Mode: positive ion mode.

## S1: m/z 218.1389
83.0493	11	C5H7O+
86.0965	11
101.0598	23	C5H9O2+
111.0441	48	C6H7O2+
118.0860	12
123.0806	3
128.9514	3
129.0546	100	C6H9O3+
130.1229	21
141.0910	91	C8H13O2+
151.0753	3
158.1179	24	C8H16NO2+
172.1331	12	C9H18NO2+
176.9720	10
183.1017	26	C10H15O3+
190.1446	3
194.9822	3
201.1120	60	C10H17O4+
Annotation: Composition C10H20NO4+; not identified further. Estimated probability 1.00. RT 456 s.

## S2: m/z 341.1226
86.0963	2
116.0707	5
153.0532	2	C6H10NaO3+
165.0530	2	C7H10NaO3+
167.0313	2	C6H8NaO4+
171.0633	9	C6H12NaO4+
197.1145	2	C9H18NaO3+
198.1124	10
272.0809	4
281.0991	2	C12H18NaO6+
295.1301	2
300.0755	2
302.6749	1
309.0941	31	C13H18NaO7+
318.0871	4
323.0576	3
323.1273	2
341.1207	100	C14H22NaO8+ precursor
Annotation: Ion C14H22NaO8+, likely [M+Na]+ of C14H22O8; structure open. Estimated probability 0.96. RT 458 s.

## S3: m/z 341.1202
116.0704	10
150.0921	2
151.0374	3	C6H8NaO3+
165.0528	2	C7H10NaO3+
167.0312	3	C6H8NaO4+
171.0631	6	C6H12NaO4+
181.0475	2	C7H10NaO4+
183.0623	3	C7H12NaO4+
197.1171	2	C11H17O3+
198.1121	13
272.0809	6
295.1299	3
309.0609	3
309.0941	36	C13H18NaO7+
318.0866	6
323.0584	3
323.1306	3
341.1208	100	C14H22NaO8+ precursor
Annotation: Ion C14H22NaO8+, likely [M+Na]+ of C14H22O8; structure open. Estimated probability 0.95. RT 458 s.

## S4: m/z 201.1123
79.0546	1
81.0701	6	C6H9+
83.0493	35	C5H7O+
87.0442	5	C4H7O2+
95.0855	3
99.0802	1
101.0234	2
101.0598	42	C5H9O2+
111.0441	76	C6H7O2+
123.0805	3
129.0546	86	C6H9O3+
131.9740	3
141.0910	100	C8H13O2+
147.0652	2
155.1066	2
177.9794	1
183.1017	7	C10H15O3+
201.1120	13	C10H17O4+ precursor
Annotation: Composition C10H17O4+; not identified further. Estimated probability 0.99. RT 460 s.

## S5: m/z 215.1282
81.0702	7	C6H9+
83.0493	25	C5H7O+
85.0649	1
87.0441	2
101.0598	14	C5H9O2+
111.0441	100	C6H7O2+
115.0389	1
115.0754	54	C6H11O2+
123.0805	5	C8H11O+
125.0599	8	C7H9O2+
127.0753	4
129.0547	10	C6H9O3+
141.0910	97	C8H13O2+
143.0704	80	C7H11O3+
155.0702	4	C8H11O3+
155.1070	1
183.1017	12	C10H15O3+
215.1276	16	C11H19O4+ precursor
Annotation: Composition C11H19O4+; not identified further. Estimated probability 1.00. RT 460 s.

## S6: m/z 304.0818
91.0544	3
103.0543	2
111.0442	7	C6H7O2+
121.0646	2
123.0441	2
131.0489	2
141.0546	1
144.0808	27	C10H10N+
159.0649	2
160.0758	1
170.0606	6	C11H8NO+
188.0713	2
212.0706	16	C13H10NO2+
230.0811	1
240.0659	3
258.0761	100	C14H12NO4+
304.0819	5	C15H14NO6+ precursor
Annotation: Ion C15H14NO6+, likely [M+H]+ of C15H13NO6; structure open. Estimated probability 0.98. RT 461 s.

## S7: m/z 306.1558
83.0493	7	C5H7O+
99.0440	7	C5H7O2+
101.0597	5	C5H9O2+
111.0441	74	C6H7O2+
113.0597	3
127.0388	2
129.0546	100	C6H9O3+
143.0703	57	C7H11O3+
159.0655	1
171.1018	6	C9H15O3+
197.0811	3
239.0919	6	C12H15O5+
257.1018	24	C12H17O6+
271.1175	9	C13H19O6+
Annotation: Ion C13H24NO7+, likely [M+NH4]+ of C13H20O7; structure open. Estimated probability 0.99. RT 461 s.

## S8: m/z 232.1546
83.0492	6	C5H7O+
95.0491	45	C6H7O+
97.0648	27	C6H9O+
101.0597	3
111.0439	3
125.0597	100	C7H9O2+
183.1017	2
Annotation: Composition C11H22NO4+; not identified further. Estimated probability 1.00. RT 462 s.

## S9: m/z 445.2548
75.0832	1
86.0966	14	C5H12N+
101.0598	7	C5H9O2+
112.1121	4	C7H14N+
158.1179	8	C8H16NO2+
309.1821	3	C16H25N2O4+
319.1106	2
327.1912	7	C16H27N2O5+
346.6845	2
355.1396	2
355.1869	9	C17H27N2O6+
355.2612	2	C19H35N2O4+
373.1977	15	C17H29N2O7+
388.3228	2
399.2500	7	C20H35N2O6+
427.2454	7	C21H35N2O7+
445.2557	100	C21H37N2O8+ precursor
Annotation: C21H37N2O8+ fits the precursor and fragments; [M+H]+ of C21H36N2O8. Structure not assigned. RT 463 s.

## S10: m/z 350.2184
85.0645	6	C5H9O+
95.0493	7	C6H7O+
99.0440	7	C5H7O2+
101.0600	8	C5H9O2+
111.0440	29	C6H7O2+
113.0596	100	C6H9O2+
115.0385	7	C5H7O3+
127.0385	7	C6H7O3+
129.0543	23	C6H9O3+
143.0706	34	C7H11O3+
157.0860	28	C8H13O3+
241.1071	27
255.1229	21	C13H19O5+
266.1736	5
273.1326	42	C13H21O6+
314.1953	9	C16H28NO5+
332.2066	9	C16H30NO6+
350.2170	10	C16H32NO7+ precursor
Annotation: Ion C16H32NO7+, likely [M+NH4]+ of C16H28O7; structure open. Estimated probability 0.96. RT 463 s.

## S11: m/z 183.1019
81.0337	3
81.0701	4	C6H9+
83.0493	40	C5H7O+
90.9478	4
95.0492	100	C6H7O+
95.0854	2
101.0598	6	C5H9O2+
109.0285	8	C6H5O2+
111.0441	60	C6H7O2+
113.9637	21
123.0804	4
125.0599	2
131.9743	9
141.0910	8	C8H13O2+
141.9586	6
148.9774	2
159.9692	7
183.1019	5	C10H15O3+ precursor
Annotation: Composition C10H15O3+; not identified further. Estimated probability 1.00. RT 465 s.

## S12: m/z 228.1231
84.0445	2
98.0602	1
98.0964	5	C6H12N+
102.0550	5	C4H8NO2+
114.0549	4
126.0550	21	C6H8NO2+
140.0708	5	C7H10NO2+
140.1070	20	C8H14NO+
156.1027	2
163.9407	2
168.1020	18	C9H14NO2+
182.1176	100	C10H16NO2+
228.1230	3	C11H18NO4+ precursor
Annotation: Ion C11H18NO4+, likely [M+H]+ of C11H17NO4; structure open. Class: Carboxylic acids and derivatives. Estimated probability 0.94. RT 465 s.
Chance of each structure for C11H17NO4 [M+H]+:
  2-(2,6-dioxopiperidin-1-yl)-4-methylpentanoic acid, CC(C)CC(C(=O)O)N1C(=O)CCCC1=O: 0.14
  2-(2,6-dioxopiperidin-1-yl)-3-methylpentanoic acid, CCC(C)C(C(=O)O)N1C(=O)CCCC1=O: 0.14
  2-(2,6-dioxopiperidin-1-yl)hexanoic acid, CCCCC(C(=O)O)N1C(=O)CCCC1=O: 0.08
  other: 0.64

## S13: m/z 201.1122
81.0701	7	C6H9+
83.0493	26	C5H7O+
87.0441	6	C4H7O2+
95.0855	2
97.0284	1
101.0597	41	C5H9O2+
111.0440	74	C6H7O2+
123.0805	3
129.0546	82	C6H9O3+
131.9741	3
141.0909	100	C8H13O2+
149.9849	1
159.9690	2
177.9794	2
183.1014	7	C10H15O3+
201.1122	13	C10H17O4+ precursor
Annotation: Composition C10H17O4+; not identified further. Estimated probability 0.99. RT 465 s.

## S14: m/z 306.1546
83.0493	5	C5H7O+
101.0598	4
111.0441	60	C6H7O2+
113.0595	1
129.0546	22	C6H9O3+
143.0704	100	C7H11O3+
161.0812	1
239.0916	2
253.1074	2
257.1020	6	C12H17O6+
271.1176	16	C13H19O6+
Annotation: Composition C13H24NO7+; not identified further. Estimated probability 1.00. RT 466 s.

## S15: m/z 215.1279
79.0545	5	C6H7+
81.0338	17	C5H5O+
81.0701	6	C6H9+
83.0494	35	C5H7O+
95.0492	9	C6H7O+
97.0650	14	C6H9O+
101.0596	18	C5H9O2+
105.0701	2
111.0441	100	C6H7O2+
115.0753	43	C6H11O2+
123.0808	3
125.0598	17	C7H9O2+
129.0547	12	C6H9O3+
137.0965	2
141.0910	95	C8H13O2+
143.0703	83	C7H11O3+
183.1019	14	C10H15O3+
215.1280	15	C11H19O4+ precursor
Annotation: Composition C11H19O4+; not identified further. Estimated probability 1.00. RT 466 s.

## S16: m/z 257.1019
83.0493	17	C5H7O+
87.0442	4
99.0440	3
101.0599	3
111.0441	85	C6H7O2+
113.0599	4	C6H9O2+
127.0390	4
129.0546	100	C6H9O3+
161.0596	1
179.0704	3
185.0810	1
197.0804	5	C10H13O4+
225.0757	1
239.0913	5	C12H15O5+
257.1024	8	C12H17O6+ precursor
Annotation: Composition C12H17O6+; not identified further. Estimated probability 0.99. RT 467 s.

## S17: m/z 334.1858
81.0335	2
83.0493	4
83.9231	2
84.9599	2
97.0649	2
99.0442	9	C5H7O2+
101.0599	4
111.0441	67	C6H7O2+
113.0593	2
117.0548	8	C5H9O3+
129.0546	42	C6H9O3+
143.0703	100	C7H11O3+
239.0920	3
257.1019	18	C12H17O6+
271.1176	30	C13H19O6+
299.1467	2
316.1509	5
334.1880	28	C15H28NO7+ precursor
Annotation: Composition C15H28NO7+; not identified further. Estimated probability 0.98. RT 468 s.

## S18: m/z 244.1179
86.0965	8	C5H12N+
125.0596	2
130.0499	2
142.0499	35	C6H8NO3+
152.1071	1
156.0658	5	C7H10NO3+
169.0858	4	C9H13O3+
184.0970	21	C9H14NO3+
198.1124	100	C10H16NO3+
244.1179	10	C11H18NO5+ precursor
Annotation: Ion C11H18NO5+, likely [M+H]+ of C11H17NO5; structure open. Class: Carboxylic acids and derivatives. Estimated probability 0.80. RT 468 s.
Chance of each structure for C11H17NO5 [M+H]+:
  CC(C)CC(C(=O)O)N1CC(C(=O)O)CC1=O: 0.37
  CCC(C)C(C(=O)O)N1CC(C(=O)O)CC1=O: 0.05
  other: 0.58

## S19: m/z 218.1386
81.0701	3
83.0493	14	C5H7O+
86.0966	75
96.1057	3
101.0598	23	C5H9O2+
111.0441	51	C6H7O2+
128.9508	3
129.0546	100	C6H9O3+
137.1559	3
141.0909	81	C8H13O2+
146.1174	4
155.1065	3
158.1178	63	C8H16NO2+
160.9750	3
172.0761	3
176.9721	16
183.1017	29	C10H15O3+
201.1123	66	C10H17O4+
Annotation: Composition C10H20NO4+; not identified further. Estimated probability 1.00. RT 468 s.

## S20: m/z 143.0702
79.0181	100	C5H3O+
83.0493	19	C5H7O+
88.0232	40
97.0078	1
97.0286	2
100.0414	2
101.0597	4
111.0441	14	C6H7O2+
120.0236	5
143.0701	3	C7H11O3+ precursor
Annotation: Composition C7H11O3+; not identified further. Estimated probability 0.98. RT 468 s.
Chance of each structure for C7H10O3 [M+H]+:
  Glycidyl methacrylate, C=C(C)C(=O)OCC1CO1: 0.06
  Diallyl carbonate, C=CCOC(=O)OCC=C: 0.04
  other: 0.90

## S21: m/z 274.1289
83.0493	8	C5H7O+
86.0965	5
87.0442	1
99.0441	3
101.0597	4	C5H9O2+
111.0441	58	C6H7O2+
113.0596	3
127.0389	3
129.0546	100	C6H9O3+
143.0706	5	C7H11O3+
182.1182	1
197.0803	5	C10H13O4+
214.1441	3
228.1231	4
232.9279	3
239.0911	8	C12H15O5+
250.9398	2
257.1018	21	C12H17O6+
Annotation: Composition C12H20NO6+; not identified further. Estimated probability 1.00. RT 470 s.

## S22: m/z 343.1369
78.0009	1
108.9669	2
111.0436	2
167.0295	2
181.0471	2
183.0625	20	C7H12NaO4+
206.8607	2
225.1220	2
243.1201	3
293.0987	6
311.1096	100	C13H20NaO7+
311.1436	4
343.1357	47	C14H24NaO8+ precursor
Annotation: Ion C14H24NaO8+, likely [M+Na]+ of C14H24O8; structure open. Estimated probability 0.97. RT 470 s.

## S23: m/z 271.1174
83.0494	25	C5H7O+
95.0492	7	C6H7O+
99.0442	5	C5H7O2+
101.0597	20	C5H9O2+
111.0441	89	C6H7O2+
113.0598	15	C6H9O2+
115.0390	3
127.0389	8	C6H7O3+
129.0546	7	C6H9O3+
141.0546	10	C7H9O3+
143.0703	100	C7H11O3+
145.0495	4
157.0498	3
159.0655	7	C7H11O4+
179.0702	3
193.0860	4
253.1066	3
271.1166	18	C13H19O6+ precursor
Annotation: Tentative composition C13H19O6+. Estimated probability 0.68. RT 470 s.

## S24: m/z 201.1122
81.0701	5	C6H9+
83.0493	35	C5H7O+
87.0442	6	C4H7O2+
95.0856	3
101.0234	1
101.0597	50	C5H9O2+
111.0441	83	C6H7O2+
123.0804	3
129.0546	97	C6H9O3+
131.9743	4
141.0910	100	C8H13O2+
143.0704	2
147.0652	2
159.9687	3
177.9796	1
183.1015	8	C10H15O3+
201.1122	17	C10H17O4+ precursor
Annotation: Composition C10H17O4+; not identified further. Estimated probability 0.99. RT 471 s.

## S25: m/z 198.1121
86.0966	25	C5H12N+
88.0407	2
91.0542	100	C7H7+
130.0499	5	C5H8NO3+
142.0498	78	C6H8NO3+
156.0655	18	C7H10NO3+
174.9856	4
181.1015	11
198.1112	33	C10H16NO3+ precursor
Annotation: Composition C10H16NO3+; not identified further. Estimated probability 0.94. RT 471 s.

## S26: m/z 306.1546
83.0493	5	C5H7O+
87.0442	2
99.0440	1
101.0598	1
111.0441	54	C6H7O2+
113.0596	2
127.0392	1
129.0546	100	C6H9O3+
143.0703	11	C7H11O3+
161.0808	1
197.0806	3
239.0915	8	C12H15O5+
257.1019	40	C12H17O6+
Annotation: Ion C13H24NO7+, likely [M+NH4]+ of C13H20O7; structure open. Estimated probability 0.96. RT 472 s.

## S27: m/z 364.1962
83.0494	21	C5H7O+
101.0600	34	C5H9O2+
111.0441	53	C6H7O2+
113.0596	4	C6H9O2+
129.0547	100	C6H9O3+
140.0585	3
159.0653	32	C7H11O4+
197.0811	5	C10H13O4+
201.1120	56	C10H17O4+
239.0897	9
257.1023	38
272.0804	16
300.0761	11
311.1487	3
318.0851	22
329.1592	42	C16H25O7+
330.3498	3
346.0917	4
Annotation: Ion C16H30NO8+, likely [M+NH4]+ of C16H26O8; structure open. Estimated probability 0.97. RT 472 s.

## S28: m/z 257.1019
83.0493	18	C5H7O+
87.0442	4	C4H7O2+
99.0441	2
101.0598	2
111.0441	80	C6H7O2+
113.0596	3
127.0389	2
129.0546	100	C6H9O3+
197.0807	4
225.1025	2
239.0914	4
257.1017	3	C12H17O6+ precursor
Annotation: Composition C12H17O6+; not identified further. Estimated probability 0.99. RT 473 s.

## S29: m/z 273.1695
81.0699	3
83.0493	16	C5H7O+
85.0285	7	C4H5O2+
85.0651	2
87.0441	3
101.0597	19	C5H9O2+
111.0440	43	C6H7O2+
113.0596	5	C6H9O2+
123.0804	2
127.0753	33	C7H11O2+
129.0546	100	C6H9O3+
141.0909	87	C8H13O2+
147.0654	1
183.1016	27	C10H15O3+
201.1120	50	C10H17O4+
229.1435	4	C12H21O4+
255.1589	2
273.1695	8	C14H25O5+ precursor
Annotation: Composition C14H25O5+; not identified further. This ion alone may not settle the call. Estimated probability 0.92. RT 474 s.

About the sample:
Organism or sample type: Serratia plymuthica
MS platform: Q-Exactive
Preparation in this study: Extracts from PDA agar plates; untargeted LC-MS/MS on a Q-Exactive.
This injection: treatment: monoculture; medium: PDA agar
Dataset: Fusarium - Serratia Interaction
